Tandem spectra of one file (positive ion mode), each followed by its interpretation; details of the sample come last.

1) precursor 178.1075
strong (>30%): 178.1072 [precursor]
medium (5-30%): 118.0859 [C5H12NO2+ (loss of C2H4O2)] 160.0966 [C7H14NO3+ (loss of H2O)]
weak (<5%): 74.0597 [C3H8NO+] 85.0282 [C4H5O2+ (loss of C3H11NO2)] 98.0596 [C5H8NO+ (loss of C2H8O3)] 100.0752 [C5H10NO+ (loss of C2H6O3)] 102.0544 [C4H8NO2+ (loss of C3H8O2)] 142.0859 [C7H12NO2+ (loss of 2 H2O)]
What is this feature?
Likely formula C7H15NO4 ([M+H]+, ion C7H16NO4+). Confidence 0.97. Retention time: 36 s.

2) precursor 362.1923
strong (>30%): 303.1542 [C13H23N2O6+ (loss of C2H5NO)] 304.1382 [C13H22NO7+ (loss of C2H6N2)] 345.1646 [C15H25N2O7+ (loss of NH3)] 362.1921 [precursor]
medium (5-30%): 152.0699 [C8H10NO2+] 178.0855 [C10H12NO2+] 194.0804 [C10H12NO3+] 227.1383 [C11H19N2O3+] 235.1074 [C12H15N2O3+] 253.1163 286.1745 [C13H24N3O4+ (loss of C2H4O3)] 313.1385 [C14H21N2O6+ (loss of CH7NO)] 318.1371 327.1543 [C15H23N2O6+ (loss of H2O + NH3)] 330.1652 [C14H24N3O6+ (loss of CH4O)] 344.1224 344.1846 347.1391
Annotation?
The ion is C15H28N3O7+. Confidence 0.96. Retention time: 53 s.

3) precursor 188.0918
strong (>30%): 188.0911 [precursor]
medium (5-30%): 60.0440 [C2H6NO+] 83.0488 [C5H7O+] 84.0439 [C4H6NO+] 106.0858 [C4H12NO2+ (loss of C4H2O2)] 110.0594 [C6H8NO+ (loss of C2H6O3)] 111.0434 [C6H7O2+ (loss of C2H7NO2)] 128.0701 [C6H10NO2+ (loss of C2H4O2)] 129.0540 [C6H9O3+ (loss of C2H5NO)] 146.0806 [C6H12NO3+ (loss of C2H2O)] 160.0746 168.0561 170.0807 [C8H12NO3+ (loss of H2O)]
weak (<5%): 88.0752 [C4H10NO+] 100.0751 [C5H10NO+ (loss of C3H4O3)] 102.0544 [C4H8NO2+ (loss of C4H6O2)] 116.0699 [C5H10NO2+ (loss of C3H4O2)] 140.0616
Identity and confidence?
The ion is C8H14NO4+. Confidence 0.98. Retention time: 72 s.

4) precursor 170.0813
strong (>30%): 128.0701 [C6H10NO2+ (loss of C2H2O)] 170.0805 [precursor]
medium (5-30%): 110.0595 [C6H8NO+ (loss of C2H4O2)] 111.0435 [C6H7O2+ (loss of C2H5NO)] 138.0544 [C7H8NO2+ (loss of CH4O)] 152.0701 [C8H10NO2+ (loss of H2O)] 156.0650 [C7H10NO3+ (loss of CH2)]
weak (<5%): 82.0646 [C5H8N+ (loss of C3H4O3)] 83.0486 [C5H7O+ (loss of C3H5NO2)] 84.0439 [C4H6NO+ (loss of C4H6O2)] 98.0592 [C5H8NO+ (loss of C3H4O2)] 110.0706 110.0958 124.0750 [C7H10NO+ (loss of CH2O2)] 126.0541 [C6H8NO2+ (loss of C2H4O)] 138.0909 142.0851 [C7H12NO2+ (loss of CO)] 152.1055
What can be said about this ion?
The ion is C8H12NO3+. Confidence 1.00. Retention time: 83 s.

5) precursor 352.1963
strong (>30%): 160.0964 [C7H14NO3+]
medium (5-30%): 88.0752 [C4H10NO+] 118.0858 [C5H12NO2+] 132.1017 [C6H14NO2+] 142.0860 [C7H12NO2+] 174.1120 [C8H16NO3+] 306.0963 320.1698 [C14H26NO7+ (loss of CH4O)] 334.0920 334.1267
weak (<5%): 74.0597 85.0280 98.0592 288.0840 302.1573 316.0804 334.1767 335.1212
Identity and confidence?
Likely formula C15H29NO8 ([M+H]+, ion C15H30NO8+). Likely class: Organooxygen compounds. Confidence 0.95. Retention time: 125 s.

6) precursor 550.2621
strong (>30%): 101.0705 [C4H9N2O+] 129.0652 [C5H9N2O2+] 146.0919 [C5H12N3O2+] 211.1187 [C9H15N4O2+] 239.1131 [C10H15N4O3+] 240.0972 [C10H14N3O4+] 257.1237 [C10H17N4O4+] 276.1332 [C14H18N3O3+] 277.1176
medium (5-30%): 84.0439 [C4H6NO+] 166.0854 [C9H12NO2+] 212.1021 [C9H14N3O3+] 222.0879 [C12H14O4+•] 231.1129 [C13H15N2O2+] 367.1714 [C15H23N6O5+] 368.1564 [C17H24N2O7+•] 453.1755 [C23H25N4O6+ (loss of CH11N3O2)] 532.2445
Best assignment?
Likely formula C24H35N7O8 ([M+H]+, ion C24H36N7O8+). Confidence 0.99. Retention time: 144 s.
Ranked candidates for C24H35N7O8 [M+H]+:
- 0.17 NC(=O)CCC(N)C(=O)NC(CCC(N)=O)C(=O)NC(CCC(N)=O)C(=O)NC(Cc1ccccc1)C(=O)O (in silico)
- 0.03 CC(NC(=O)CN)C(=O)NC(CCC(N)=O)C(=O)NC(CCC(N)=O)C(=O)NC(Cc1ccccc1)C(=O)O (in silico)
- 0.80 something else

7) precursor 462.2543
strong (>30%): 89.0592 [C4H9O2+] 133.0855 [C6H13O3+] 177.1116 [C8H17O4+] 283.1741 [C12H27O7+]
medium (5-30%): 195.1233 239.1487 [C10H23O6+] 416.1374 444.1266 444.1839
weak (<5%): 107.0696 [C4H11O3+] 151.0952 213.1223 398.1259 400.1453 402.1207 418.1532 418.1983 426.1629
Best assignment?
Likely formula C18H36O12 ([M+NH4]+, ion C18H40NO12+). Confidence 0.95. Retention time: 148 s.
Ranked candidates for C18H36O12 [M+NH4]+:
- 0.20 OCCOCCOCCOCCOCCOCCOC1OC(CO)C(O)C(O)C1O (in silico)
- 0.80 something else

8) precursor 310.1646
strong (>30%): 310.1653 [precursor]
medium (5-30%): 88.0389 [C3H6NO2+] 250.1432 [C14H20NO3+ (loss of C2H4O2)] 252.1225 [C13H18NO4+ (loss of C3H6O)] 292.1182
weak (<5%): 149.0958 [C10H13O+] 164.0928 165.0906 [C10H13O2+] 191.1061 [C12H15O2+] 192.1012 [C11H14NO2+] 208.1326 [C12H18NO2+] 223.1323 [C13H19O3+ (loss of C3H5NO2)] 232.1326 [C14H18NO2+ (loss of C2H6O3)] 264.1219 [C14H18NO4+ (loss of C2H6O)] 268.1531 [C14H22NO4+ (loss of C2H2O)] 274.1059 292.0817 292.1582
Which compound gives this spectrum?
The ion is C16H24NO5+. Confidence 1.00. Retention time: 167 s.

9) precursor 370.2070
strong (>30%): 117.0542 [C5H9O3+]
medium (5-30%): 89.0592 [C4H9O2+] 103.0385 [C4H7O3+] 103.0749 [C5H11O2+] 118.0575 133.0854 [C6H13O3+] 161.0803 [C7H13O4+]
weak (<5%): 59.0488 147.0647 163.0965 214.1186 265.1302 267.1434 279.1440 325.1463 352.1347 352.1810 353.1407
Annotation?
Likely formula C15H28O9 ([M+NH4]+, ion C15H32NO9+). Confidence 0.96. Retention time: 206 s.
Ranked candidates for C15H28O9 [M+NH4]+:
- 0.18 COC(=O)CCOCCOCCOCCOCCOCC(=O)OC
- 0.13 COC(=O)CCOCCOCCOCCOCCOCCC(=O)O
- 0.09 CCOC(=O)COCCOCCOCCOCCOCC(=O)OC (in silico)
- 0.60 something else

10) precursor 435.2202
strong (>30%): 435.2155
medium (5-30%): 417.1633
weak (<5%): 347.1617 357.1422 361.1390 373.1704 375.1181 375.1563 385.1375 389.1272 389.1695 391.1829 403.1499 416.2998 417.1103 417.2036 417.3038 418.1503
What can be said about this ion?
Unassigned. Retention time: 230 s.

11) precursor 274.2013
strong (>30%): 214.1795 [C12H24NO2+ (loss of C2H4O2)] 274.2000 [precursor]
medium (5-30%): 102.0544 [C4H8NO2+] 116.0701 [C5H10NO2+] 162.0756 [C6H12NO4+]
weak (<5%): 71.0851 85.0281 99.0436 215.1269 215.1828 246.1109
Annotation?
The ion is C14H28NO4+. Confidence 1.00. Retention time: 267 s.

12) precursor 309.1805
strong (>30%): 126.0909 [C7H12NO+] 166.0858 [C9H12NO2+] 291.1694 [C16H23N2O3+ (loss of H2O)]
medium (5-30%): 83.0851 [C6H11+] 203.1063 [C13H15O2+] 231.1000 [C14H15O3+ (loss of C2H10N2O)] 245.1150 249.1237 263.1272 [C15H19O4+ (loss of CH6N2)] 277.0857 277.1172 291.1242 291.1313 309.1818 [precursor]
weak (<5%): 152.0702 217.1222 [C14H17O2+ (loss of C2H8N2O2)] 249.1134 277.1550
Best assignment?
The ion is C16H25N2O4+. Confidence 0.96. Retention time: 277 s.

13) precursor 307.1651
strong (>30%): 150.0546 [C8H8NO2+] 272.1275 [C16H18NO3+ (loss of H2O + NH3)] 289.1540 [C16H21N2O3+ (loss of H2O)]
medium (5-30%): 122.0596 [C7H8NO+] 138.0909 [C8H12NO+] 140.1066 [C8H14NO+] 152.0702 [C8H10NO2+] 164.0702 [C9H10NO2+] 230.1169 [C14H16NO2+ (loss of C2H7NO2)] 244.0980 244.1325 [C15H18NO2+ (loss of CH5NO2)] 262.1431 [C15H20NO3+ (loss of CH3NO)] 273.1309 290.1326 290.1580 307.1627 [precursor]
weak (<5%): 97.0643 [C6H9O+] 160.0751
Which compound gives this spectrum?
The ion is C16H23N2O4+. Confidence 0.98. Retention time: 300 s.

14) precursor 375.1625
strong (>30%): 375.1624 [precursor]
weak (<5%): 332.2574 344.2215 347.1300 [C13H24NaO9+ (loss of C2H4)] 348.1332 358.1655
What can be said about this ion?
Likely formula C15H28O9 ([M+Na]+, ion C15H28NaO9+). This ion alone may not settle the call. Confidence 0.91. Retention time: 300 s.

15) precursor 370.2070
strong (>30%): 117.0541 [C5H9O3+] 131.0697 [C6H11O3+]
medium (5-30%): 103.0384 [C4H7O3+] 161.0803 [C7H13O4+] 175.0962 [C8H15O4+] 338.1583
weak (<5%): 59.0487 73.0642 99.0434 103.0747 250.1077 292.1175 310.1273 320.1481 334.2362 335.1471 338.1211 352.1774
What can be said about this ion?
Likely formula C15H28O9 ([M+NH4]+, ion C15H32NO9+). Confidence 0.98. Retention time: 301 s.
Ranked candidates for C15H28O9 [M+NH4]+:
- 0.14 CCOC(=O)COCCOCCOCCOCCOCC(=O)OC (in silico)
- 0.03 COC(=O)CCOCCOCCOCCOCCOCCC(=O)O
- 0.83 something else

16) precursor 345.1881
strong (>30%): 345.1872 [precursor]
medium (5-30%): 273.1665 [C12H26NaO5+ (loss of C3H4O2)]
weak (<5%): 99.0436 [C5H7O2+] 213.0736 221.1167 [C13H17O3+] 257.0619 274.1690 285.1087 285.1446 287.1463 [C12H24NaO6+ (loss of C3H6O)] 299.1300 299.1622 327.1256 327.1559 328.1187 328.1552
What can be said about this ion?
Likely formula C15H30O7 ([M+Na]+, ion C15H30NaO7+). Confidence 0.93. Retention time: 303 s.
Ranked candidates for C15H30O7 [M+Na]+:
- 0.26 CCCCOCCOCCOCCOCCOCCC(=O)O
- 0.07 CC(O)COC(C)COC(C)COC(C)COCCC(=O)O
- 0.06 CC(O)COC(C)COC(C)COC(C)COC(C)C(=O)O (in silico)
- 0.61 something else

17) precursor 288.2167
strong (>30%): 214.1798 [C12H24NO2+ (loss of C3H6O2)] 228.1954 [C13H26NO2+ (loss of C2H4O2)] 288.2175 [precursor]
medium (5-30%): 116.0702 [C5H10NO2+] 130.0859 [C6H12NO2+] 176.0915 [C7H14NO4+] 270.2423
weak (<5%): 85.0280 99.0435 102.0546 [C4H8NO2+] 104.0702 128.0812 215.1826 229.1427 229.1987 270.1112 271.2471 279.0226
Annotation?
The ion is C15H30NO4+. Confidence 1.00. Retention time: 304 s.

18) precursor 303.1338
strong (>30%): 257.1283 [C15H17N2O2+ (loss of CH2O2)] 285.1229 [C16H17N2O3+ (loss of H2O)]
medium (5-30%): 243.1124 [C14H15N2O2+ (loss of C2H4O2)] 243.1378 247.0957 [C14H15O4+ (loss of C2H4N2)] 257.1514 285.1484
weak (<5%): 170.1530 215.1051 217.0855 219.1003 225.1268 229.1219 229.1337 243.0627 259.1479 271.0997 275.1381
What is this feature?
Likely formula C16H18N2O4 ([M+H]+, ion C16H19N2O4+). Confidence 0.87. Retention time: 309 s.
Ranked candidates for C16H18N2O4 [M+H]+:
- 0.08 C=CC1=C(C)C(=CC2=C(C)C(CCC(=O)O)C(=O)N2)NC1=O
- 0.03 CCC1=C(C)C(=O)NC1=CC1=NC(=O)C(CCC(=O)O)=C1C (in silico)
- 0.89 something else

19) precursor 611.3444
strong (>30%): 344.1715 [C19H24N2O4+•] 468.2477 [C26H34N3O5+] 593.3315 [C33H45N4O6+ (loss of H2O)]
medium (5-30%): 301.1535 [C17H21N2O3+] 343.1629
weak (<5%): 52.0276 104.0208 125.0599 126.0909 163.0739 180.1013 [C10H14NO2+] 194.0810 319.1825 329.1489 [C18H21N2O4+] 468.1860 469.2537 486.2519 611.3458 [precursor]
Best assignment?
Likely formula C33H46N4O7 ([M+H]+, ion C33H47N4O7+). Confidence 0.91. Retention time: 311 s.
Ranked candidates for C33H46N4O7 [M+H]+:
- 0.05 CCC1C(C=C2NC(Cc3[nH]c(CC4NC(=O)C(C(C)O)=C4C)c(C)c3CCC(=O)O)=C(CCC(=O)O)C2C)NC(=O)C1C
- 0.05 CC=C1C(O)NC(Cc2[nH]c(C=c3[nH]c(=C(O)C4NC(=O)C(C)C4CC)c(C)c3CCC(=O)O)c(CCC(=O)O)c2C)C1C
- 0.90 something else

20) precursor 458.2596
strong (>30%): 103.0386 [C4H7O3+] 117.0543 [C5H9O3+] 131.0699 [C6H11O3+]
medium (5-30%): 161.0805 [C7H13O4+] 175.0962 [C8H15O4+]
weak (<5%): 59.0492 64.0814 97.9764 103.0748 121.1502 135.0368 149.1918 152.9046 184.8305 190.1120 248.0181 324.7133 387.3758
Annotation?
Likely formula C19H36O11 ([M+NH4]+, ion C19H40NO11+). Confidence 0.99. Retention time: 322 s.
Ranked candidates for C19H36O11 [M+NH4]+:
- 0.17 CCOC(=O)COCCOCCOCCOCCOCCOCCOCC(=O)OC (in silico)
- 0.83 something else

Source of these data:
Source given for the study: environmental samples
Mass spectrometer: LTQ Orbitrap Elite
Material: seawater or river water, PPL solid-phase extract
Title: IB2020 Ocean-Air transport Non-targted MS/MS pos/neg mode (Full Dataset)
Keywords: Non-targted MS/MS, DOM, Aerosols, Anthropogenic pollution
